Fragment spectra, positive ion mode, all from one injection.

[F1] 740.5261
95.0862   49 [C7H11+]
105.0689   35
119.0855   45 [C9H11+]
184.0720   38
203.1785   60 [C15H23+]
239.2383   42
304.2625   75 [C20H34NO+]
306.2770   66 [C20H36NO+]
313.2734   328 [C19H37O3+]
314.2722   41
330.2797   64 [C22H36NO+]
367.2887   42
599.5031   999 [C39H67O4+]
600.5079   402
601.5098   138
Call: [M+H]+ of PE 36:4, C41H74NO8P (rule-based lipid annotation). It comes off at 457 s.

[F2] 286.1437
115.0539   214 [C9H7+]
135.0436   409 [C8H7O2+]
143.0481   227 [C10H7O+]
144.0526   41
151.0965   44
159.0438   62 [C10H7O2+]
171.0437   235 [C11H7O2+]
172.0481   30
173.0581   80
201.0546   999 [C12H9O3+ (*C(=O)C=CC=Cc1ccc2c(c1)OCO2)]
202.0571   117
286.1458   141 [C17H20NO3+ (precursor)]
Call: Level 2: Piperine | C17H19NO3 | [M+H]+ | O=C(C=CC=Cc1ccc2c(c1)OCO2)N1CCCCC1. It comes off at 363 s.

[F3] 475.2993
184.0714   81
251.0465   919 [C12H12O4P+]
252.0510   95
307.1101   922 [C16H20O4P+]
308.1143   216
363.1717   999 [C20H28O4P+]
364.1746   340
419.2338   52 [C24H36O4P+ (loss of C4H8)]
420.2445   42
Call: Ion C28H44O4P+, likely [M+H]+ of C28H43O4P; structure open. It comes off at 497 s.
Chance of each structure for C28H43O4P [M+H]+: 0.30 bis(2,4-ditert-butylphenyl) hydrogen phosphate, CC(C)(C)c1ccc(OP(=O)(O)Oc2ccc(C(C)(C)C)cc2C(C)(C)C)c(C(C)(C)C)c1; 0.07 bis(2,6-ditert-butylphenyl) hydrogen phosphate, CC(C)(C)c1cccc(C(C)(C)C)c1OP(=O)(O)Oc1c(C(C)(C)C)cccc1C(C)(C)C; 0.04 CC(C)(C)CC(C)(C)c1ccc(OP(=O)(O)Oc2ccc(C(C)(C)CC(C)(C)C)cc2)cc1; 0.03 bis(3,5-ditert-butylphenyl) hydrogen phosphate, CC(C)(C)c1cc(OP(=O)(O)Oc2cc(C(C)(C)C)cc(C(C)(C)C)c2)cc(C(C)(C)C)c1; 0.56 something else

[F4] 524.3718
86.0963   42 [C5H12N+]
104.1076   115 [C5H14NO+]
184.0732   999 [C5H15NO4P+]
185.0769   67
258.1080   36
341.3043   46 [C21H41O3+]
521.3069   41
524.3697   150 [C26H55NO7P+ (precursor)]
Call: Lipid: LPC 18:0 (C26H54NO7P, [M+H]+). The spectrum gives chain length, not branching or attachment site. It comes off at 460 s.

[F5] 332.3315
91.0536   575 [C7H7+]
92.0568   58
119.0842   45
240.2685   999 [C16H34N+ (loss of C7H8)]
241.2714   142
332.3311   995 [C23H42N+ (precursor)]
Call: [M]+ of C23H42N: Benzyl-dimethyl-tetradecylammonium, CCCCCCCCCCCCCC[N+](C)(C)Cc1ccccc1, or an isomer much like it. It comes off at 457 s.
Chance of each structure for C23H42N [M]+: 0.97 Benzyl-dimethyl-tetradecylammonium, CCCCCCCCCCCCCC[N+](C)(C)Cc1ccccc1; 0.03 something else

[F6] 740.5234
123.1158   31
184.0727   220 [C5H15NO4P+]
203.1799   44 [C15H23+]
239.2362   51 [C16H31O+]
306.2788   263 [C20H36NO+]
307.2804   81
313.2728   370 [C19H37O3+]
314.2789   66
330.2793   55 [C22H36NO+]
337.2738   134 [C21H37O3+]
338.2817   32
361.2775   35
599.5034   999 [C39H67O4+]
600.5059   561
601.5120   104
603.5329   76 [C39H71O4+]
Call: The ion is C41H75NO8P+. It comes off at 523 s.

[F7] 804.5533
146.9815   218
184.0734   999 [C5H15NO4P+]
185.0761   68
599.5027   91 [C39H67O4+]
600.5078   33
621.4875   191 [C41H65O4+]
622.4896   91
745.4769   211 [C43H70O8P+ (loss of C3H9N)]
746.4833   87
804.5513   296 [C46H79NO8P+ (precursor)]
Call: Lipid PC 38:7 (C46H78NO8P, [M+H]+); chains and positions are not fixed. It comes off at 554 s.

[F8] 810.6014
146.9816   230 [C2H5NaO4P+]
184.0728   999
185.0768   54
504.3481   34
605.5517   89
606.5471   35
623.5004   55
627.5324   119
628.5375   65
751.5256   156 [C41H77NaO8P+ (loss of C3H9N)]
752.5269   69
808.5861   31
810.6017   260 [C44H86NNaO8P+ (precursor)]
Call: The ion is C44H86NNaO8P+. It comes off at 513 s.

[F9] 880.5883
152.0694   52 [C8H10NO2+]
184.0723   61 [C5H15NO4P+]
188.0918   41 [C8H14NO4+]
220.0368   60 [C7H11NO5P+]
239.2370   48 [C16H31O+]
268.0556   48
283.0179   66
304.0791   35
575.5016   46 [C37H67O4+]
577.5184   999 [C37H69O4+]
578.5233   383
579.5222   124
623.5064   35
796.5490   68 [C44H79NO9P+ (loss of CH8O4)]
880.5869   38 [C45H87NO13P+ (precursor)]
Call: Ion C45H87NO13P+, likely [M+H]+ of C45H86NO13P; structure open. Class: Glycerophospholipids. It comes off at 505 s.
Chance of each structure for C45H86NO13P [M+H]+: 0.30 CCCCCCCCC=CCCCCCCCC(=O)OC(COC(=O)CCCCCCCCCCCCCCC)COP(=O)(O)OCCNCC1(O)OCC(O)C(O)C1O; 0.03 CCCCCCCCC=CCCCCCCCC(=O)OCC(COP(=O)(O)OCCNCC1(O)OCC(O)C(O)C1O)OC(=O)CCCCCCCCCCCCCCC (in silico); 0.67 something else

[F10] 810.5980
146.9810   317 [C2H5NaO4P+]
184.0730   999
185.0763   73
605.5505   125 [C39H73O4+]
606.5539   42
627.5319   221
628.5339   82
751.5240   223 [C41H77NaO8P+ (loss of C3H9N)]
752.5300   96
753.5303   38
807.5741   39
810.5966   422 [C44H86NNaO8P+ (precursor)]
Call: The ion is C44H86NNaO8P+. It comes off at 536 s.

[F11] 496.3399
86.0962   36
104.1062   220 [C5H14NO+]
124.9995   76 [C2H6O4P+]
184.0730   999 [C5H15NO4P+]
185.0767   65
313.2744   55 [C19H37O3+]
478.3306   37
496.3394   176 [C24H51NO7P+ (precursor)]
Call: Lipid: LPC 16:0 (C24H50NO7P, [M+H]+). The spectrum gives chain length, not branching or attachment site. It comes off at 422 s.

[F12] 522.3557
104.1065   201 [C5H14NO+]
124.9989   63 [C2H6O4P+]
184.0729   999 [C5H15NO4P+]
185.0761   69
339.2918   65
504.3460   47 [C26H51NO6P+ (loss of H2O)]
522.3539   252 [C26H53NO7P+ (precursor)]
Call: LPC 18:1, C26H52NO7P, [M+H]+; lysophosphatidylcholine by its class-specific fragments. It comes off at 432 s.

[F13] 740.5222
95.0856   31
119.0832   42
133.0998   31
184.0715   67
203.1776   66
239.2368   74 [C16H31O+]
269.2293   30
313.2736   312 [C19H37O3+]
314.2758   76
330.2804   105
599.5035   999 [C39H67O4+]
600.5067   502 [C35H71NO4P+]
601.5101   124
Call: The ion is C41H75NO8P+. It comes off at 490 s.

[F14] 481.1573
143.0553   999 [C4H7N4O2+]
144.0571   77
145.0271   154 [C9H5O2+]
177.0536   555 [C10H9O3+]
178.0581   72
305.1072   47 [C10H17N4O7+]
Call: Ion C20H25N4O10+, likely [M+H]+ of C20H24N4O10; structure open. It comes off at 209 s.

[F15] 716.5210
83.0846   37
121.1006   32
135.1162   46 [C10H15+]
184.0730   304 [C5H15NO4P+]
237.2247   36
247.2437   33
265.2509   60 [C18H33O+]
280.2631   38
304.2643   179 [C20H34NO+]
305.2699   33
306.2805   44
308.2955   36
575.5028   999 [C37H67O4+]
576.5056   436
577.5146   133 [C37H69O4+]
Call: The ion is C39H75NO8P+. It comes off at 540 s.

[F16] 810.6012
146.9810   214 [C2H5NaO4P+]
184.0731   999
185.0754   62
605.5521   51
623.5104   32
627.5315   150
628.5369   66
751.5254   150 [C41H77NaO8P+ (loss of C3H9N)]
752.5255   80
753.5269   34
807.5762   36
808.5765   30
810.5960   254 [C44H86NNaO8P+ (precursor)]
Call: The ion is C44H86NNaO8P+. It comes off at 516 s.

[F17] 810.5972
146.9827   322
164.9927   38
184.0733   999
185.0760   38
207.9995   53
548.4759   32
605.5478   116
606.5518   40
627.5301   187
628.5347   88
751.5231   249 [C41H77NaO8P+ (loss of C3H9N)]
752.5266   75
753.5292   39
808.5840   44
810.5977   348 [C44H86NNaO8P+ (precursor)]
Call: The ion is C44H86NNaO8P+. It comes off at 495 s.

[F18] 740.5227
184.0742   55 [C12H10NO+]
306.2794   999 [C20H36NO+]
307.2824   229
313.2738   43 [C19H37O3+]
337.2746   98 [C21H37O3+]
599.5033   151 [C39H67O4+]
600.5057   76
Call: The ion is C41H75NO8P+. It comes off at 534 s.

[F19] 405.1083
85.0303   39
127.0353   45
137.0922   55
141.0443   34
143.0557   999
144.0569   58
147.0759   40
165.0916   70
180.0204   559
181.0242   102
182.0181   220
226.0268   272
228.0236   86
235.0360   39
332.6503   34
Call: Unassigned. It comes off at 216 s.

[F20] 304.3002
91.0543   934 [C7H7+]
92.0583   55
212.2372   999 [C14H30N+ (loss of C7H8)]
213.2404   101
304.2996   874 [C21H38N+ (precursor)]
Call: [M]+ of C21H38N: Benzododecinium, CCCCCCCCCCCC[N+](C)(C)Cc1ccccc1, or an isomer much like it. Class: Benzene and substituted derivatives. It comes off at 414 s.
Chance of each structure for C21H38N [M]+: 0.97 Benzododecinium, CCCCCCCCCCCC[N+](C)(C)Cc1ccccc1; 0.03 something else

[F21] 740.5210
119.0851   56 [C9H11+]
133.1017   32
184.0729   192 [C5H15NO4P+]
203.1788   65 [C15H23+]
239.2367   56 [C16H31O+]
306.2766   68 [C20H36NO+]
313.2746   342 [C19H37O3+]
314.2779   94
330.2771   65 [C22H36NO+]
361.2733   45 [C23H37O3+]
367.2864   36
599.5040   999 [C39H67O4+]
600.5064   517 [C35H71NO4P+]
601.5084   94
603.5358   69 [C39H71O4+]
Call: The ion is C41H75NO8P+. It comes off at 520 s.

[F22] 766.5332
91.0547   58 [C7H7+]
117.0715   49
120.9628   68
121.0994   96
184.0738   724 [C5H15NO4P+]
185.0743   62
203.1781   91 [C15H23+]
339.2881   275 [C21H39O3+]
340.3038   79
600.5071   60 [C35H71NO4P+]
622.4830   108 [C40H64NO4+]
623.4554   51 [C40H64O3P+]
623.5061   187
624.5029   218
625.5179   999 [C41H69O4+]
626.5166   417
627.5317   183 [C41H71O4+]
628.5214   53
720.4503   48
763.5039   117
764.4959   49
Call: The ion is C43H77NO8P+. It comes off at 484 s.

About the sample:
Source given for the study: food metagenome
Acquired on: maXis
Preparation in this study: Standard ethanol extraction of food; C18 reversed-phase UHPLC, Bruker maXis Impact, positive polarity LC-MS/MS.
Study design: Untargeted LC-MS/MS metabolomics of a plate of diverse complex food samples from the Global FoodOmics project. Each run is a different food item extracted with ethanol; no treatment comparison is designed.
Method: C18 RP-UHPLC, positive polarity, maXis Impact
Extract: ethanol
Material: food
Dataset: GFOP - Food - Plate9 complex
Keywords: Global FoodOmics, GFOP, food, complex, metabolome, microbiome
MassIVE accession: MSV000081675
